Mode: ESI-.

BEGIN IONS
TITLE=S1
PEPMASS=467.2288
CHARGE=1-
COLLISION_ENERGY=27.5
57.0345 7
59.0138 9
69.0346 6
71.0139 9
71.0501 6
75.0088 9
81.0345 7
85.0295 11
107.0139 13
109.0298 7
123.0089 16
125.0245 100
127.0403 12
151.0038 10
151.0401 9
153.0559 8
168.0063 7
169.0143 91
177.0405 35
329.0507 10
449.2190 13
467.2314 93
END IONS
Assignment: Ion formula C24H35O9-; adduct and structure open. Confidence 0.93.
Fragment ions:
- 467.2314 C24H35O9- precursor
- 449.2190 C24H33O8- loss of H2O
- 177.0405 C6H9O6-
- 169.0143 C7H5O5-
- 153.0559 C8H9O3-
- 151.0401 C8H7O3-
- 127.0403 C6H7O3-
- 125.0245 C6H5O3-
- 109.0298 C6H5O2-
- 85.0295 C4H5O2-
- 81.0345 C5H5O-
- 75.0088 C2H3O3-
- 71.0501 C4H7O-
- 71.0139 C3H3O2-
- 69.0346 C4H5O-
- 59.0138 C2H3O2-
- 57.0345 C3H5O-

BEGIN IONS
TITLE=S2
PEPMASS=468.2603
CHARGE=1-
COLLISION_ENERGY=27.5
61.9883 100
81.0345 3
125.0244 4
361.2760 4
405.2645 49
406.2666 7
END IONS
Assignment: Ion formula probably C24H38NO8-. Confidence 0.68.

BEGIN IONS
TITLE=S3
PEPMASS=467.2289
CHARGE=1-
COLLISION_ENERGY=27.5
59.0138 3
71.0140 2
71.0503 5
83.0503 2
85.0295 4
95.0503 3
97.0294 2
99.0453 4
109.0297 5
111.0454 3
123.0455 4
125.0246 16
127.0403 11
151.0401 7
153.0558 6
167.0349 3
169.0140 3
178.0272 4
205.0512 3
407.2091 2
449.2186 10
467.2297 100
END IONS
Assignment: Ion formula C24H35O9-; adduct and structure open. Confidence 0.98.
Fragment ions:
- 467.2297 C24H35O9- precursor
- 449.2186 C24H33O8- loss of H2O
- 407.2091 C22H31O7- loss of C2H4O2
- 205.0512 C11H9O4-
- 178.0272 C9H6O4-•
- 169.0140 C7H5O5-
- 167.0349 C8H7O4-
- 153.0558 C8H9O3-
- 151.0401 C8H7O3-
- 127.0403 C6H7O3-
- 125.0246 C6H5O3-
- 123.0455 C7H7O2-
- 111.0454 C6H7O2-
- 109.0297 C6H5O2-
- 99.0453 C5H7O2-
- 97.0294 C5H5O2-
- 95.0503 C6H7O-
- 85.0295 C4H5O2-
- 83.0503 C5H7O-
- 71.0503 C4H7O-
- 71.0140 C3H3O2-
- 59.0138 C2H3O2-

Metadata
Species named by the depositors: Syzygium hancei
Instrument: Q Exactive
Data set: Reference metabolome of Syzygium hancei, several tissues, redundant spectra removed
